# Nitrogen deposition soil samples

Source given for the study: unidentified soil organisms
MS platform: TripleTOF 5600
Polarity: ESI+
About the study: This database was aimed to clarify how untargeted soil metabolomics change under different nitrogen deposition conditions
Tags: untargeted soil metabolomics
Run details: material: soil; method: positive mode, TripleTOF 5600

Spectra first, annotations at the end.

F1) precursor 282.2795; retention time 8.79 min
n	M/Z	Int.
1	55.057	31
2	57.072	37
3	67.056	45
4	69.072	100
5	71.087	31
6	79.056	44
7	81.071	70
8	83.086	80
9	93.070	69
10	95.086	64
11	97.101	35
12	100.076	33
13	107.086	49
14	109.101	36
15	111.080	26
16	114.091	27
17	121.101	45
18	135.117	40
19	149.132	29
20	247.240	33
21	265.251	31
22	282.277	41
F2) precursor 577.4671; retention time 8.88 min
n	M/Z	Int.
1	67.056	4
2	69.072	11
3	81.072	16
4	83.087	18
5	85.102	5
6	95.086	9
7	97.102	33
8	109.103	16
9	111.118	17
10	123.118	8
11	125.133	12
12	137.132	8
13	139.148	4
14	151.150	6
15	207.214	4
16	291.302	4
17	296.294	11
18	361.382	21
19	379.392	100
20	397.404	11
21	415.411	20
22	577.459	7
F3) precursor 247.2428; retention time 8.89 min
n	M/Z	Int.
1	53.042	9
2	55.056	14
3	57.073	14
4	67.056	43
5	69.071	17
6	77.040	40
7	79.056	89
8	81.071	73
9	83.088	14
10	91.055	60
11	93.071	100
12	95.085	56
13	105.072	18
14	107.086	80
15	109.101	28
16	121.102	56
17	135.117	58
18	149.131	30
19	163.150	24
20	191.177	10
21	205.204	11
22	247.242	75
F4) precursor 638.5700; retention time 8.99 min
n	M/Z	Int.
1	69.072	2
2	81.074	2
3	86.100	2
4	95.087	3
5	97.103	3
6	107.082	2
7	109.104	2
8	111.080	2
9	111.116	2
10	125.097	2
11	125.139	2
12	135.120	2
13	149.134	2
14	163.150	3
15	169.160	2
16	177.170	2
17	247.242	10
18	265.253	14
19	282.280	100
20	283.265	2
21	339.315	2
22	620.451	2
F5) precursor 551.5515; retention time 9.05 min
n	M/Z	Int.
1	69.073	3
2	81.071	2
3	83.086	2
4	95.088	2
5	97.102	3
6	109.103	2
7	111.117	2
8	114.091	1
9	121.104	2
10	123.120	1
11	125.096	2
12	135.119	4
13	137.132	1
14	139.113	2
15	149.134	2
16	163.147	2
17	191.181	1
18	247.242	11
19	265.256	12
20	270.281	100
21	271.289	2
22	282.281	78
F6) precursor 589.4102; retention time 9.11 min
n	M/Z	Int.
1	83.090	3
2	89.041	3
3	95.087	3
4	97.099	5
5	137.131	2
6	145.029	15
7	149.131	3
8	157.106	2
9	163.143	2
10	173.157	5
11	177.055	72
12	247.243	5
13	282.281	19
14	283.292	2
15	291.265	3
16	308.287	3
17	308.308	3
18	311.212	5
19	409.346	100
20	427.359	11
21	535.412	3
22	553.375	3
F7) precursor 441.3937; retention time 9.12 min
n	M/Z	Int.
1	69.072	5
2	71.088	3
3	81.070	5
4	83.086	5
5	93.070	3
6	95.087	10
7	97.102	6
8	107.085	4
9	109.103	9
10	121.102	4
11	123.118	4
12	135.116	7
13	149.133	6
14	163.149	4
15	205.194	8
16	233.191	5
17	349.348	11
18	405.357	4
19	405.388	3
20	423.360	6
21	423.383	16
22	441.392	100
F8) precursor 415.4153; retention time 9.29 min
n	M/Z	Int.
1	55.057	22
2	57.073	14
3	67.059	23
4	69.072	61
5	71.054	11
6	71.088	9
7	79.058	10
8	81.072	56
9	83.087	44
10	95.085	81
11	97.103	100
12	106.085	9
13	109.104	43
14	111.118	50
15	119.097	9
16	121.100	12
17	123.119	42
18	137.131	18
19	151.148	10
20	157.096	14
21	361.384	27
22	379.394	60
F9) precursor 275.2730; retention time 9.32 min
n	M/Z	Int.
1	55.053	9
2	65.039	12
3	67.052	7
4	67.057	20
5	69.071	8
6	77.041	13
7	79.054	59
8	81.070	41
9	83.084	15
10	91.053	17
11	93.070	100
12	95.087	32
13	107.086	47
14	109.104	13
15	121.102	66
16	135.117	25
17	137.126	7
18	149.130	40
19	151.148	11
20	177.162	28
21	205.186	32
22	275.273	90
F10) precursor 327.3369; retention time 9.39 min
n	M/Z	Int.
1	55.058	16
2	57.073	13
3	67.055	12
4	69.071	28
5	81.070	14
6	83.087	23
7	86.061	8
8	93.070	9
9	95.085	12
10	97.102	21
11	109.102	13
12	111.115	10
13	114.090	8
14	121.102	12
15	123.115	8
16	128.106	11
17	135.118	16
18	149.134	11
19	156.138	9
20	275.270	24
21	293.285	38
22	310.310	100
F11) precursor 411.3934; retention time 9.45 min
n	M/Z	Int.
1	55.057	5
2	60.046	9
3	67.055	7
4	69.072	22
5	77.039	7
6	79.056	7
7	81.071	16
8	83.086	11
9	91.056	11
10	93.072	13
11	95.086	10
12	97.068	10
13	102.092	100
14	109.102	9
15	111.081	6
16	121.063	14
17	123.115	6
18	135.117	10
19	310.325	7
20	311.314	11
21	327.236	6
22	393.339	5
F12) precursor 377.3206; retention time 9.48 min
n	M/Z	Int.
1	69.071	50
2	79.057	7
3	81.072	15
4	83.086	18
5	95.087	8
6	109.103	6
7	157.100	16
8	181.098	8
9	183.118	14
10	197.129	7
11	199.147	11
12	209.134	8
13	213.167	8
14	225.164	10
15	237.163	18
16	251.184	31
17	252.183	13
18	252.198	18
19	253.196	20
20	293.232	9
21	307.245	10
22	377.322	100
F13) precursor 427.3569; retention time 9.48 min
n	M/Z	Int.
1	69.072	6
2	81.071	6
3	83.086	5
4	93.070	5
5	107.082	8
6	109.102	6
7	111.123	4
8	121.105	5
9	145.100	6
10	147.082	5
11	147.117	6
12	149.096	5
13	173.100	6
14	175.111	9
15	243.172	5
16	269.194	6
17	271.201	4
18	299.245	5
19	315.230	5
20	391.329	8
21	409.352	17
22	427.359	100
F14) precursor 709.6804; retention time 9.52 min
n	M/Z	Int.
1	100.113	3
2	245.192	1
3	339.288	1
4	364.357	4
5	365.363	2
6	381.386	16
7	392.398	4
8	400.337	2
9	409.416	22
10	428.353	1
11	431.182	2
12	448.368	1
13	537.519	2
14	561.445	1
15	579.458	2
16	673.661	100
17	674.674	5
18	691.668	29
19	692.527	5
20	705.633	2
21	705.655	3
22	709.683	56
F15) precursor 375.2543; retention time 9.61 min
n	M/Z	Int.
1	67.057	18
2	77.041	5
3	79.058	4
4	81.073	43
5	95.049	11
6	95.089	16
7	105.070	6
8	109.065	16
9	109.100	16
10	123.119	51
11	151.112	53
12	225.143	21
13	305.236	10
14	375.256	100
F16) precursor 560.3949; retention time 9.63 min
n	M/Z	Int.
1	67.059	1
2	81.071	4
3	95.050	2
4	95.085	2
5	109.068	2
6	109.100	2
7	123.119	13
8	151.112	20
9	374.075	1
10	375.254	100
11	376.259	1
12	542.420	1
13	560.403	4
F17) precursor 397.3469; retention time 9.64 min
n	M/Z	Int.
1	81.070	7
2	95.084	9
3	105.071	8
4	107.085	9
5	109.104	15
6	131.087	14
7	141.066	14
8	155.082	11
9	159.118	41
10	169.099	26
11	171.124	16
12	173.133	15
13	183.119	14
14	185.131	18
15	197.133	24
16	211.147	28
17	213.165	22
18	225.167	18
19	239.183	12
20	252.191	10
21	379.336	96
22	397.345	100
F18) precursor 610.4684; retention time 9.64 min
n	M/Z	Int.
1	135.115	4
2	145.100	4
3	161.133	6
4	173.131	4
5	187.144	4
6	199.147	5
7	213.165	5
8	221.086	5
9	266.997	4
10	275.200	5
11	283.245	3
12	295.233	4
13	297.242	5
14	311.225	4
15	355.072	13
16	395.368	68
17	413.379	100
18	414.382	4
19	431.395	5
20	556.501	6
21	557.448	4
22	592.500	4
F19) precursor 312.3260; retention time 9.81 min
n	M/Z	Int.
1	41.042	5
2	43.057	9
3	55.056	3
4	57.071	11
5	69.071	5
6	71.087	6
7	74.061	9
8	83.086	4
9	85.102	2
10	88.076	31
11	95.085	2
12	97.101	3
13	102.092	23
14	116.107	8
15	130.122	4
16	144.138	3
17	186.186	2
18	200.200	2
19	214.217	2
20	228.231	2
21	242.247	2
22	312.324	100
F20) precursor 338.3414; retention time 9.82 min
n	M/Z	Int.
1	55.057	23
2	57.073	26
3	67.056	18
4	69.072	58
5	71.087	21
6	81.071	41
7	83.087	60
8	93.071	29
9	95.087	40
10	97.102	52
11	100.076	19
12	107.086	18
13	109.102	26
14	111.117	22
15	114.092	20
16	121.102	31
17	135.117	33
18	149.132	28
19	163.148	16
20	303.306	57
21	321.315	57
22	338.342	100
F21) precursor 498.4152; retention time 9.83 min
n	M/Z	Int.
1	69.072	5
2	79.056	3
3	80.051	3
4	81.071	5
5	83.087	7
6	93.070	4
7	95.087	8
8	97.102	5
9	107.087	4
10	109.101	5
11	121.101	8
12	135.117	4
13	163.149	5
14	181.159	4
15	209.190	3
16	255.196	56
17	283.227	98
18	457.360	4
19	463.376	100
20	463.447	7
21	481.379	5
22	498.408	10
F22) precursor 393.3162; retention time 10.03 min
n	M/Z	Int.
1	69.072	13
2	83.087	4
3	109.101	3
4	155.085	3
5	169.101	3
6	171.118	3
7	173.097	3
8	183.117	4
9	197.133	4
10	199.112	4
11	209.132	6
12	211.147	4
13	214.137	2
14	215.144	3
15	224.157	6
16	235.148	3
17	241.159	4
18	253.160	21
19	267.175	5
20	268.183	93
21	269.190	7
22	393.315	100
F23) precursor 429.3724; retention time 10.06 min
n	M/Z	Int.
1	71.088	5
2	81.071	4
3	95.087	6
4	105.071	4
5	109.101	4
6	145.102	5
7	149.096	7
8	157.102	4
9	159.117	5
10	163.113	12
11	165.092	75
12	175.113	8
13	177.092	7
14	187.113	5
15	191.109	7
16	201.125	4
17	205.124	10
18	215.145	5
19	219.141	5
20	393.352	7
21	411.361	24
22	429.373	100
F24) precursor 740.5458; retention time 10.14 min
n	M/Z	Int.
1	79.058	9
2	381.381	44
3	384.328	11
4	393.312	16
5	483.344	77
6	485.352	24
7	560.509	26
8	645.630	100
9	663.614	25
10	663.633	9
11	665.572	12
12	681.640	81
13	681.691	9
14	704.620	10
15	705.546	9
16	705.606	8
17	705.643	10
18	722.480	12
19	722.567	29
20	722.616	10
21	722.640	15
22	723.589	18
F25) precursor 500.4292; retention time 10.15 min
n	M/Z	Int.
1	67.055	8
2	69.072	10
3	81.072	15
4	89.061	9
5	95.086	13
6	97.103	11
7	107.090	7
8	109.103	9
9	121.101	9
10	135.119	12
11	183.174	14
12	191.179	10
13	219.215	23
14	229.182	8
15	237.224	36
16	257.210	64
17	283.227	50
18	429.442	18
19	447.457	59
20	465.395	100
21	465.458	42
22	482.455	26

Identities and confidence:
F1 (282.2795): Composition C18H36NO+; not identified further.
Fragment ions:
282.277 = C18H36NO+ (precursor)
265.251 = C18H33O+
247.240 = C18H31+
149.132 = C11H17+
135.117 = C10H15+
121.101 = C9H13+
114.091 = C6H12NO+
111.080 = C7H11O+
109.101 = C8H13+
107.086 = C8H11+
100.076 = C5H10NO+
97.101 = C7H13+
95.086 = C7H11+
93.070 = C7H9+
83.086 = C6H11+
81.071 = C6H9+
79.056 = C6H7+
71.087 = C5H11+
69.072 = C5H9+
F2 (577.4671): Composition C32H65O8+; not identified further.
Fragment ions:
397.404 = C26H53O2+
379.392 = C26H51O+
151.150 = C11H19+
139.148 = C10H19+
137.132 = C10H17+
125.133 = C9H17+
123.118 = C9H15+
111.118 = C8H15+
109.103 = C8H13+
97.102 = C7H13+
95.086 = C7H11+
85.102 = C6H13+
83.087 = C6H11+
81.072 = C6H9+
67.056 = C5H7+
F3 (247.2428): Composition C18H31+; not identified further.
Fragment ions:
247.242 = C18H31+ (precursor)
163.150 = C12H19+
135.117 = C10H15+
121.102 = C9H13+
109.101 = C8H13+
107.086 = C8H11+
105.072 = C8H9+
95.085 = C7H11+
93.071 = C7H9+
91.055 = C7H7+
81.071 = C6H9+
77.040 = C6H5+
69.071 = C5H9+
F4 (638.5700): Composition C39H76NO5+; not identified further. Likely class: Glycerolipids.
Fragment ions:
282.280 = C18H36NO+
265.253 = C18H33O+
247.242 = C18H31+
F5 (551.5515): Composition C35H71N2O2+; not identified further. Confidence 0.99.
Fragment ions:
282.281 = C18H36NO+
270.281 = C17H36NO+
265.256 = C18H33O+
247.242 = C18H31+
F6 (589.4102): Composition C35H57O7+; not identified further. This ion alone may not settle the call. Confidence 0.95.
Fragment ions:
427.359 = C29H47O2+
409.346 = C29H45O+
247.243 = C18H31+
177.055 = C10H9O3+
145.029 = C9H5O2+
F7 (441.3937): Composition C27H53O4+; not identified further.
Fragment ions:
441.392 = C27H53O4+ (precursor)
423.383 = C27H51O3+
349.348 = C24H45O+
233.191 = C16H25O+
205.194 = C15H25+
163.149 = C12H19+
149.133 = C11H17+
135.116 = C10H15+
123.118 = C9H15+
121.102 = C9H13+
109.103 = C8H13+
107.085 = C8H11+
97.102 = C7H13+
95.087 = C7H11+
93.070 = C7H9+
83.086 = C6H11+
81.070 = C6H9+
F8 (415.4153): C26H55O3+; most likely C26H54O3 as [M+H]+. No structure assigned.
Fragment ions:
379.394 = C26H51O+
361.384 = C26H49+
151.148 = C11H19+
137.131 = C10H17+
121.100 = C9H13+
111.118 = C8H15+
97.103 = C7H13+
95.085 = C7H11+
83.087 = C6H11+
81.072 = C6H9+
F9 (275.2730): Composition C20H35+; not identified further.
Fragment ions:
275.273 = C20H35+ (precursor)
151.148 = C11H19+
135.117 = C10H15+
121.102 = C9H13+
107.086 = C8H11+
95.087 = C7H11+
93.070 = C7H9+
91.053 = C7H7+
83.084 = C6H11+
81.070 = C6H9+
79.054 = C6H7+
69.071 = C5H9+
65.039 = C5H5+
55.053 = C4H7+
F10 (327.3369): C20H43N2O+; most likely C20H42N2O as [M+H]+. No structure assigned.
Fragment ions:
310.310 = C20H40NO+
156.138 = C9H18NO+
149.134 = C11H17+
135.118 = C10H15+
128.106 = C7H14NO+
121.102 = C9H13+
114.090 = C6H12NO+
109.102 = C8H13+
97.102 = C7H13+
95.085 = C7H11+
93.070 = C7H9+
86.061 = C4H8NO+
83.087 = C6H11+
81.070 = C6H9+
69.071 = C5H9+
67.055 = C5H7+
F11 (411.3934): Composition C25H51N2O2+; not identified further.
Fragment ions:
135.117 = C10H15+
111.081 = C7H11O+
109.102 = C8H13+
102.092 = C5H12NO+
95.086 = C7H11+
93.072 = C7H9+
83.086 = C6H11+
81.071 = C6H9+
77.039 = C6H5+
69.072 = C5H9+
67.055 = C5H7+
60.046 = C2H6NO+
F12 (377.3206): Composition C28H41+; not identified further.
Fragment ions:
377.322 = C28H41+ (precursor)
307.245 = C23H31+
253.196 = C19H25+
237.163 = C18H21+
225.164 = C17H21+
209.134 = C16H17+
199.147 = C15H19+
183.118 = C14H15+
157.100 = C12H13+
83.086 = C6H11+
69.071 = C5H9+
Chance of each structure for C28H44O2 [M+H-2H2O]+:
5,6-Epoxyergosterol, CC(C)C(C)C=CC(C)C1CCC2C3=CC4OC45CC(O)CCC5(C)C3CCC21C: 0.30
other: 0.70
F13 (427.3569): Composition C29H47O2+; not identified further. Likely class: Steroids and steroid derivatives. Confidence 0.97.
Fragment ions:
427.359 = C29H47O2+ (precursor)
409.352 = C29H45O+
175.111 = C12H15O+
149.096 = C10H13O+
147.117 = C11H15+
147.082 = C10H11O+
109.102 = C8H13+
93.070 = C7H9+
83.086 = C6H11+
81.071 = C6H9+
69.072 = C5H9+
F14 (709.6804): C44H89N2O4+; most likely C44H88N2O4 as [M+H]+. No structure assigned. Likely class: Fatty Acyls.
Fragment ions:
709.683 = C44H89N2O4+ (precursor)
691.668 = C44H87N2O3+
673.661 = C44H85N2O2+
409.416 = C26H53N2O+
381.386 = C24H49N2O+
364.357 = C24H46NO+
Chance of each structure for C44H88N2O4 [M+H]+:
CCCCCCC(O)CCCCCCCCCCC(=O)NCCCCCCCCNC(=O)CCCCCCCCCCC(O)CCCCCC (in silico): 0.13
2-hydroxy-N-[4-(2-hydroxyicosanoylamino)butyl]icosanamide, CCCCCCCCCCCCCCCCCCC(O)C(=O)NCCCCNC(=O)C(O)CCCCCCCCCCCCCCCCCC: 0.04
CCCCCCCCC(O)CCCCCCCCCCC(=O)NCCCCCCNC(=O)CCCCCCCCCCC(O)CCCCCC (in silico): 0.03
other: 0.80
F15 (375.2543): Composition C23H35O4+; not identified further.
Fragment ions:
375.256 = C23H35O4+ (precursor)
151.112 = C10H15O+
123.119 = C9H15+
109.100 = C8H13+
109.065 = C7H9O+
105.070 = C8H9+
95.049 = C6H7O+
F16 (560.3949): [M+NH4]+ of TG 30:6, C33H50O6 (rule-based lipid annotation).
Fragment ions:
375.254 = C23H35O4+
151.112 = C10H15O+
123.119 = C9H15+
F17 (397.3469): Composition C28H45O+; not identified further. Likely class: Steroids and steroid derivatives.
Fragment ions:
397.345 = C28H45O+ (precursor)
379.336 = C28H43+
213.165 = C16H21+
211.147 = C16H19+
197.133 = C15H17+
185.131 = C14H17+
183.119 = C14H15+
173.133 = C13H17+
159.118 = C12H15+
131.087 = C10H11+
107.085 = C8H11+
105.071 = C8H9+
81.070 = C6H9+
Chance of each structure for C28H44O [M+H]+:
ergosta-5,7,24(28)-trien-3beta-ol, C=C(CCC(C)C1CCC2C3=CC=C4CC(O)CCC4(C)C3CCC21C)C(C)C: 0.24
CC(C)=C(C)CCC(C)C1CCC2C3=CC=C4CC(O)CCC4(C)C3CCC21C: 0.13
CC=C(CC)CCC(C)C1CCC2C3=CC=C4CC(O)CCC4(C)C3CCC21C: 0.10
CC(C)C(C)C=CC(C)C1CCC2C3=CC=C4CCCC(O)C4(C)C3CCC21C: 0.06
Ergosterol, CC(C)C(C)C=CC(C)C1CCC2C3=CC=C4CC(O)CCC4(C)C3CCC21C: 0.05
other: 0.42
F18 (610.4684): C35H64NO7+; most likely C35H60O7 as [M+NH4]+. No structure assigned.
Fragment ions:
413.379 = C29H49O+
297.242 = C18H33O3+
275.200 = C18H27O2+
213.165 = C16H21+
199.147 = C15H19+
161.133 = C12H17+
F19 (312.3260): Composition C20H42NO+; not identified further. Confidence 1.00.
Fragment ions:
312.324 = C20H42NO+ (precursor)
242.247 = C15H32NO+
228.231 = C14H30NO+
214.217 = C13H28NO+
200.200 = C12H26NO+
186.186 = C11H24NO+
144.138 = C8H18NO+
130.122 = C7H16NO+
116.107 = C6H14NO+
102.092 = C5H12NO+
97.101 = C7H13+
95.085 = C7H11+
88.076 = C4H10NO+
85.102 = C6H13+
83.086 = C6H11+
74.061 = C3H8NO+
71.087 = C5H11+
69.071 = C5H9+
57.071 = C4H9+
55.056 = C4H7+
F20 (338.3414): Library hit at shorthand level: FA 22:1 amide | C22H43NO | [M+H]+.
Fragment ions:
338.342 = C22H44NO+ (precursor)
321.315 = C22H41O+
303.306 = C22H39+
163.148 = C12H19+
149.132 = C11H17+
135.117 = C10H15+
121.102 = C9H13+
114.092 = C6H12NO+
111.117 = C8H15+
109.102 = C8H13+
107.086 = C8H11+
100.076 = C5H10NO+
97.102 = C7H13+
95.087 = C7H11+
93.071 = C7H9+
83.087 = C6H11+
81.071 = C6H9+
71.087 = C5H11+
67.056 = C5H7+
F21 (498.4152): Lipid: DG 12:1_14:1 (C29H52O5, [M+NH4]+).
Fragment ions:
463.376 = C29H51O4+
283.227 = C17H31O3+
255.196 = C15H27O3+
163.149 = C12H19+
121.101 = C9H13+
109.101 = C8H13+
107.087 = C8H11+
97.102 = C7H13+
95.087 = C7H11+
83.087 = C6H11+
81.071 = C6H9+
F22 (393.3162): Composition C28H41O+; not identified further. Confidence 0.95.
Fragment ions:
393.315 = C28H41O+ (precursor)
269.190 = C19H25O+
267.175 = C19H23O+
253.160 = C18H21O+
241.159 = C17H21O+
211.147 = C16H19+
209.132 = C16H17+
197.133 = C15H17+
183.117 = C14H15+
83.087 = C6H11+
69.072 = C5H9+
F23 (429.3724): Composition C29H49O2+; not identified further.
Fragment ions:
429.373 = C29H49O2+ (precursor)
411.361 = C29H47O+
393.352 = C29H45+
215.145 = C15H19O+
205.124 = C13H17O2+
191.109 = C12H15O2+
187.113 = C13H15O+
177.092 = C11H13O2+
175.113 = C12H15O+
165.092 = C10H13O2+
163.113 = C11H15O+
159.117 = C12H15+
157.102 = C12H13+
149.096 = C10H13O+
145.102 = C11H13+
109.101 = C8H13+
105.071 = C8H9+
95.087 = C7H11+
81.071 = C6H9+
F24 (740.5458): Not annotated.
F25 (500.4292): diacylglycerol; DG 12:0_14:1; C29H54O5; [M+NH4]+.
Fragment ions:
465.395 = C29H53O4+
283.227 = C17H31O3+
257.210 = C15H29O3+
237.224 = C16H29O+
229.182 = C13H25O3+
191.179 = C14H23+
183.174 = C12H23O+
121.101 = C9H13+
109.103 = C8H13+
97.103 = C7H13+
95.086 = C7H11+
81.072 = C6H9+
67.055 = C5H7+
